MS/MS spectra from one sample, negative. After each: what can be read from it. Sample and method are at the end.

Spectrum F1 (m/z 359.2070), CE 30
pico 59.0137 intens. 1000 [C2H3O2-], pico 87.0090 intens. 213 [C3H3O3-], pico 57.0346 intens. 163 [C3H5O-], pico 87.0451 intens. 130 [C4H7O2-], pico 256.9799 intens. 119, pico 65.0495 intens. 116, pico 250.0067 intens. 115
Call: Composition C18H31O7-; not identified further. Observed at 756 s.

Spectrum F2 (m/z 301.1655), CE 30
pico 59.0139 intens. 1000 [C2H3O2-], pico 301.1672 intens. 413 [precursor], pico 87.0085 intens. 394 [C3H3O3-], pico 87.0450 intens. 218 [C4H7O2-], pico 129.9073 intens. 211, pico 86.0714 intens. 196
Call: Composition C15H25O6-; not identified further. Observed at 756 s.

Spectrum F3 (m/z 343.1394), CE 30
pico 59.0138 intens. 1000 [C2H3O2-], pico 87.0451 intens. 384 [C4H7O2-], pico 91.8767 intens. 296
Call: Composition C16H23O8-; not identified further. Observed at 756 s.

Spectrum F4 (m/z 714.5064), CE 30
pico 267.2330 intens. 1000 [C17H31O2-], pico 251.2004 intens. 732, pico 265.2184 intens. 415, pico 279.2329 intens. 323 [C18H31O2-], pico 714.5063 intens. 220 [precursor], pico 283.2655 intens. 210, pico 268.2373 intens. 191, pico 296.2676 intens. 171, pico 119.9639 intens. 147, pico 80.0693 intens. 141
Call: C39H73NO8P-; most likely C39H74NO8P as [M-H]-. No structure assigned. Observed at 756 s.

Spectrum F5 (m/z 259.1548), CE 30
pico 87.0086 intens. 1000 [C3H3O3- (loss of C10H20O2)], pico 59.0139 intens. 553 [C2H3O2-], pico 259.1556 intens. 435 [precursor], pico 99.0451 intens. 219 [C5H7O2- (loss of C8H16O3)], pico 73.0294 intens. 167 [C3H5O2- (loss of C10H18O3)], pico 131.8854 intens. 130, pico 113.0611 intens. 130 [C6H9O2- (loss of C7H14O3)]
Call: Composition C13H23O5-; not identified further. Observed at 756 s.

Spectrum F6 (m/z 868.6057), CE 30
pico 291.2332 intens. 1000 [C19H31O2-], pico 305.2492 intens. 443 [C20H33O2-], pico 295.2632 intens. 377 [C19H35O2-], pico 794.5756 intens. 349, pico 277.2181 intens. 254 [C18H29O2-], pico 281.2502 intens. 232, pico 309.2778 intens. 125, pico 291.2728 intens. 99, pico 248.3107 intens. 70, pico 109.8993 intens. 69, pico 272.1483 intens. 68, pico 354.8921 intens. 66, pico 158.0930 intens. 65, pico 139.8607 intens. 63
Call: C48H87NO10P-; most likely C46H84NO8P as [M+CH3COO]-. No structure assigned. Observed at 756 s.

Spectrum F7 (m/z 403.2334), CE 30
pico 59.0138 intens. 1000 [C2H3O2-], pico 113.0605 intens. 248 [C6H9O2-], pico 97.0663 intens. 149 [C6H9O-], pico 72.9824 intens. 126
Call: Composition C20H35O8-; not identified further. Observed at 756 s.

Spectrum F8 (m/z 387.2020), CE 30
pico 59.0137 intens. 1000 [C2H3O2-], pico 387.2037 intens. 377 [precursor], pico 87.0083 intens. 208 [C3H3O3-], pico 99.0448 intens. 188 [C5H7O2-], pico 70.0085 intens. 171
Call: Composition C19H31O8-; not identified further. Observed at 756 s.

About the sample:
Acquired on: Thermo Orbitrap ID-X Tribrid
Preparation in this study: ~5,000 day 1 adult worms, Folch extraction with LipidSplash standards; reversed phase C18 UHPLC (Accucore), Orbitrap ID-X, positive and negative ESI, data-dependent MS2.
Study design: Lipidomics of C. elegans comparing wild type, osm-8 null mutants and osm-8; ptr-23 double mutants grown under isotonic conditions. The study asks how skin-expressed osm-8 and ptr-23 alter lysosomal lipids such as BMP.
Method: negative mode lipidomics, C18
Run type: pooled QC
Run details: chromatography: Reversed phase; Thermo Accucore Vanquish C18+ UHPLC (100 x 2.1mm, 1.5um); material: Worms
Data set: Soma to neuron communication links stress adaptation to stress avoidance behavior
